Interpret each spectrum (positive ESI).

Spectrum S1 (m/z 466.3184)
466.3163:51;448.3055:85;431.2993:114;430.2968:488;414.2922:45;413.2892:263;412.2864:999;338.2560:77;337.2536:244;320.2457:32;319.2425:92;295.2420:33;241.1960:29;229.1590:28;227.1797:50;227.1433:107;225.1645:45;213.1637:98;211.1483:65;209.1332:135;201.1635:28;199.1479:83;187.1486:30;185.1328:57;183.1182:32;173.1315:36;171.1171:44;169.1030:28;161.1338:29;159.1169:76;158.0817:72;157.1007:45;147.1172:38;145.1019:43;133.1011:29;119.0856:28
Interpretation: [M+H]+ of glycocholic acid (C26H43NO6); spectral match. CC(CCC(O)=NCC(=O)O)C1CCC2C3C(O)CC4CC(O)CCC4(C)C3CC(O)C12C. Retention 3.0 min.
Fragment ions: 466.3163 C26H44NO6+ (precursor); 448.3055 C26H42NO5+ (loss of H2O); 430.2968 C26H40NO4+ (loss of 2 H2O); 412.2864 C26H38NO3+ (loss of 3 H2O); 337.2536 C24H33O+; 319.2425 C24H31+; 241.1960 C18H25+; 229.1590 C16H21O+; 227.1797 C17H23+; 227.1433 C16H19O+; 225.1645 C17H21+; 213.1637 C16H21+; 211.1483 C16H19+; 209.1332 C16H17+; 201.1635 C15H21+; 199.1479 C15H19+; 187.1486 C14H19+; 185.1328 C14H17+; 173.1315 C13H17+; 171.1171 C13H15+; 159.1169 C12H15+; 158.0817 C7H12NO3+ from *C(C)CCC(O)=NCC(=O)O; 157.1007 C12H13+

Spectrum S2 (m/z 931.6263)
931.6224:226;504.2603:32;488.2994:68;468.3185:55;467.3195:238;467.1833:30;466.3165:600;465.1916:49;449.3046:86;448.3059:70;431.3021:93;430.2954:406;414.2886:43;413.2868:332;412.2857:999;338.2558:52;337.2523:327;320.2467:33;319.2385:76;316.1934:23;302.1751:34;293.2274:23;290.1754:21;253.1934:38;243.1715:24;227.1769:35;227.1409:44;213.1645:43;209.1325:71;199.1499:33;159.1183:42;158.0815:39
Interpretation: Composition C52H87N2O12+; not identified further. Class: Steroids and steroid derivatives. Estimated probability 1.00. Retention 3.1 min.
Fragment ions: 931.6224 C52H87N2O12+ (precursor); 488.2994 C28H42NO6+; 466.3165 C26H44NO6+; 465.1916 C27H29O7+; 449.3046 C30H41O3+; 448.3059 C26H42NO5+; 431.3021 C23H43O7+; 430.2954 C26H40NO4+; 412.2857 C26H38NO3+; 337.2523 C24H33O+; 319.2385 C19H31N2O2+; 213.1645 C16H21+; 209.1325 C16H17+

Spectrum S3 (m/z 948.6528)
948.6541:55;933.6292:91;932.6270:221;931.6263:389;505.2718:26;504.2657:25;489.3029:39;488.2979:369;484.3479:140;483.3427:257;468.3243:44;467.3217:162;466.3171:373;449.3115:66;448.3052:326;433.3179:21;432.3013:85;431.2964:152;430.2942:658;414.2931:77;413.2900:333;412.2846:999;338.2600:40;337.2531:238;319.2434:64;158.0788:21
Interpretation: Composition C52H90N3O12+; not identified further. This ion alone may not settle the call. Estimated probability 0.91. Retention 3.1 min.
Fragment ions: 948.6541 C52H90N3O12+ (precursor); 932.6270 C52H88N2O12+•; 931.6263 C52H87N2O12+ (loss of NH3); 484.3479 C23H50NO9+; 483.3427 C26H47N2O6+; 466.3171 C26H44NO6+; 448.3052 C26H42NO5+; 430.2942 C26H40NO4+; 412.2846 C26H38NO3+; 338.2600 C22H32N3+; 337.2531 C24H33O+; 319.2434 C24H31+

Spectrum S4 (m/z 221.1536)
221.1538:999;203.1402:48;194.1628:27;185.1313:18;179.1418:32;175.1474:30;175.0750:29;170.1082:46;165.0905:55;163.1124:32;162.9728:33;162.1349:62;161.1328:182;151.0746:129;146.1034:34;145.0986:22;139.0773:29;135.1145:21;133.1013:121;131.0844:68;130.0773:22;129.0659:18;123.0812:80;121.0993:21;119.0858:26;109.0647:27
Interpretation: Composition C14H21O2+; not identified further. Estimated probability 1.00. Retention 3.8 min.
Fragment ions: 221.1538 C14H21O2+ (precursor); 185.1313 C14H17+ (loss of 2 H2O); 179.1418 C12H19O+ (loss of C2H2O); 175.1474 C13H19+ (loss of CH2O2); 170.1082 C13H14+•; 165.0905 C10H13O2+ (loss of C4H8); 163.1124 C11H15O+ (loss of C3H6O); 161.1328 C12H17+ (loss of C2H4O2); 151.0746 C9H11O2+ (loss of C5H10); 133.1013 C10H13+ (loss of C4H8O2); 131.0844 C10H11+ (loss of C4H10O2); 130.0773 C10H10+•; 123.0812 C8H11O+ (loss of C6H10O); 119.0858 C9H11+; 109.0647 C7H9O+

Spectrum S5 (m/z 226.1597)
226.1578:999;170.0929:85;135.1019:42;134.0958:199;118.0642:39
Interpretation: Composition C16H20N+; not identified further. Class: Benzene and substituted derivatives. Estimated probability 0.95. Retention 6.7 min.
Fragment ions: 226.1578 C16H20N+ (precursor); 134.0958 C9H12N+ (loss of C7H8); 118.0642 C8H8N+

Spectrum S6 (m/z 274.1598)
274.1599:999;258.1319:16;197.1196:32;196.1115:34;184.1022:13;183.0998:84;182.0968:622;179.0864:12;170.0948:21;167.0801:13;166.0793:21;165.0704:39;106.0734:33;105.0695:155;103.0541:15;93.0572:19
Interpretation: Likely formula C20H19N ([M+H]+, ion C20H20N+). Class: Benzene and substituted derivatives. Estimated probability 0.98. Retention 6.9 min.
Fragment ions: 274.1599 C20H20N+ (precursor); 196.1115 C14H14N+ (loss of C6H6); 182.0968 C13H12N+ (loss of C7H8); 165.0704 C13H9+; 105.0695 C8H9+

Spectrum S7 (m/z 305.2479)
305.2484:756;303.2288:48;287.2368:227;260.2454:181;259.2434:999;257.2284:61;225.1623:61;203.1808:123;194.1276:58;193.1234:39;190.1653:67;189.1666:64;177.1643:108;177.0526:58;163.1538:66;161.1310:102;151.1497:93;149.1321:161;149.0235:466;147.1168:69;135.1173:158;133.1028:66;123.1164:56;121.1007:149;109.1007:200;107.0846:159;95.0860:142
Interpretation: Likely formula C20H32O2 ([M+H]+, ion C20H33O2+). Estimated probability 0.96. Retention 7.5 min.
Fragment ions: 305.2484 C20H33O2+ (precursor); 287.2368 C20H31O+ (loss of H2O); 259.2434 C19H31+ (loss of CH2O2); 225.1623 C17H21+ (loss of C3H12O2); 177.1643 C13H21+; 149.1321 C11H17+; 147.1168 C11H15+; 135.1173 C10H15+; 123.1164 C9H15+; 121.1007 C9H13+; 109.1007 C8H13+; 107.0846 C8H11+; 95.0860 C7H11+
Possible structures for C20H32O2 [M+H]+ (probability): 8(14)-Abietenic acid, CC(C)C1C=C2CCC3C(C)(C(=O)O)CCCC3(C)C2CC1 0.10; Dihydroisopimaric acid, CCC1(C)CCC2C(=CCC3C(C)(C(=O)O)CCCC23C)C1 0.07; other 0.83

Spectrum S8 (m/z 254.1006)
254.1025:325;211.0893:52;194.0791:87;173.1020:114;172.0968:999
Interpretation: Likely formula C10H17NO5 ([M+Na]+, ion C10H17NNaO5+). Class: Carboxylic acids and derivatives. Estimated probability 0.91. Retention 9.8 min.
Fragment ions: 254.1025 C10H17NNaO5+ (precursor); 194.0791 C8H13NNaO3+ (loss of C2H4O2); 172.0968 C8H14NO3+ (loss of C2H3NaO2)
Possible structures for C10H17NO5 [M+Na]+ (probability): 2-[acetyl(2-acetyloxyethyl)amino]ethyl acetate, CC(=O)OCCN(CCOC(C)=O)C(C)=O 0.42; (2-acetamido-3-acetyloxybutyl) acetate, CC(=O)NC(COC(C)=O)C(C)OC(C)=O 0.04; CC(=O)OCC(COC(C)=O)N(C)C(C)=O (in silico) 0.03; other 0.51

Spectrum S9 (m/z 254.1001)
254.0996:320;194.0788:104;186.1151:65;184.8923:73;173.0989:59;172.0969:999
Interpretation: Likely formula C10H17NO5 ([M+Na]+, ion C10H17NNaO5+). Class: Carboxylic acids and derivatives. Estimated probability 0.91. Retention 10.3 min.
Fragment ions: 254.0996 C10H17NNaO5+ (precursor); 194.0788 C8H13NNaO3+ (loss of C2H4O2); 172.0969 C8H14NO3+ (loss of C2H3NaO2)
Possible structures for C10H17NO5 [M+Na]+ (probability): 2-[acetyl(2-acetyloxyethyl)amino]ethyl acetate, CC(=O)OCCN(CCOC(C)=O)C(C)=O 0.42; (2-acetamido-3-acetyloxybutyl) acetate, CC(=O)NC(COC(C)=O)C(C)OC(C)=O 0.04; CC(=O)OCC(COC(C)=O)N(C)C(C)=O (in silico) 0.03; other 0.51

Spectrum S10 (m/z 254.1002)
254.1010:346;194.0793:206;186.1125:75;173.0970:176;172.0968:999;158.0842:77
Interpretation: Likely formula C10H17NO5 ([M+Na]+, ion C10H17NNaO5+). Estimated probability 0.91. Retention 10.3 min.
Fragment ions: 254.1010 C10H17NNaO5+ (precursor); 194.0793 C8H13NNaO3+ (loss of C2H4O2); 186.1125 C9H16NO3+ (loss of CHNaO2); 172.0968 C8H14NO3+ (loss of C2H3NaO2)
Possible structures for C10H17NO5 [M+Na]+ (probability): 2-[acetyl(2-acetyloxyethyl)amino]ethyl acetate, CC(=O)OCCN(CCOC(C)=O)C(C)=O 0.42; (2-acetamido-3-acetyloxybutyl) acetate, CC(=O)NC(COC(C)=O)C(C)OC(C)=O 0.04; CC(=O)OCC(COC(C)=O)N(C)C(C)=O (in silico) 0.03; other 0.51

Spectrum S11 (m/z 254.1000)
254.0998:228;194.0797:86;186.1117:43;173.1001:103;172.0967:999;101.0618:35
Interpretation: Likely formula C10H17NO5 ([M+Na]+, ion C10H17NNaO5+). Class: Carboxylic acids and derivatives. Estimated probability 0.91. Retention 10.8 min.
Fragment ions: 254.0998 C10H17NNaO5+ (precursor); 194.0797 C8H13NNaO3+ (loss of C2H4O2); 186.1117 C9H16NO3+ (loss of CHNaO2); 172.0967 C8H14NO3+ (loss of C2H3NaO2)
Possible structures for C10H17NO5 [M+Na]+ (probability): 2-[acetyl(2-acetyloxyethyl)amino]ethyl acetate, CC(=O)OCCN(CCOC(C)=O)C(C)=O 0.42; (2-acetamido-3-acetyloxybutyl) acetate, CC(=O)NC(COC(C)=O)C(C)OC(C)=O 0.04; CC(=O)OCC(COC(C)=O)N(C)C(C)=O (in silico) 0.03; other 0.51

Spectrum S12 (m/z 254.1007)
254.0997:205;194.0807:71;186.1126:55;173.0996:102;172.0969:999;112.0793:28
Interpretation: Likely formula C10H17NO5 ([M+Na]+, ion C10H17NNaO5+). Class: Carboxylic acids and derivatives. Estimated probability 0.91. Retention 11.3 min.
Fragment ions: 254.0997 C10H17NNaO5+ (precursor); 194.0807 C10H12NO3+ (loss of H5NaO2); 186.1126 C9H16NO3+ (loss of CHNaO2); 172.0969 C8H14NO3+ (loss of C2H3NaO2)
Possible structures for C10H17NO5 [M+Na]+ (probability): 2-[acetyl(2-acetyloxyethyl)amino]ethyl acetate, CC(=O)OCCN(CCOC(C)=O)C(C)=O 0.42; (2-acetamido-3-acetyloxybutyl) acetate, CC(=O)NC(COC(C)=O)C(C)OC(C)=O 0.04; CC(=O)OCC(COC(C)=O)N(C)C(C)=O (in silico) 0.03; other 0.51

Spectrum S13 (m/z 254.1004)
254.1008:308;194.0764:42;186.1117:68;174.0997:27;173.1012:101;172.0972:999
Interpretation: Likely formula C10H17NO5 ([M+Na]+, ion C10H17NNaO5+). Class: Carboxylic acids and derivatives. Estimated probability 0.91. Retention 11.9 min.
Fragment ions: 254.1008 C10H17NNaO5+ (precursor); 186.1117 C9H16NO3+ (loss of CHNaO2); 172.0972 C8H14NO3+ (loss of C2H3NaO2)
Possible structures for C10H17NO5 [M+Na]+ (probability): 2-[acetyl(2-acetyloxyethyl)amino]ethyl acetate, CC(=O)OCCN(CCOC(C)=O)C(C)=O 0.42; (2-acetamido-3-acetyloxybutyl) acetate, CC(=O)NC(COC(C)=O)C(C)OC(C)=O 0.04; CC(=O)OCC(COC(C)=O)N(C)C(C)=O (in silico) 0.03; other 0.51

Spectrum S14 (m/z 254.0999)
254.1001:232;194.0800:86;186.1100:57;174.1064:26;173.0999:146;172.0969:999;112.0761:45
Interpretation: Likely formula C10H17NO5 ([M+Na]+, ion C10H17NNaO5+). Class: Carboxylic acids and derivatives. Estimated probability 0.91. Retention 12.4 min.
Fragment ions: 254.1001 C10H17NNaO5+ (precursor); 172.0969 C8H14NO3+ (loss of C2H3NaO2); 112.0761 C6H10NO+
Possible structures for C10H17NO5 [M+Na]+ (probability): 2-[acetyl(2-acetyloxyethyl)amino]ethyl acetate, CC(=O)OCCN(CCOC(C)=O)C(C)=O 0.42; (2-acetamido-3-acetyloxybutyl) acetate, CC(=O)NC(COC(C)=O)C(C)OC(C)=O 0.04; CC(=O)OCC(COC(C)=O)N(C)C(C)=O (in silico) 0.03; other 0.51

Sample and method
Source: Cyanobacteria
MS platform: maXis
Project: Cyanobacteria Plate 32 33 34
Tags: cyanobacterial extracts
Accession: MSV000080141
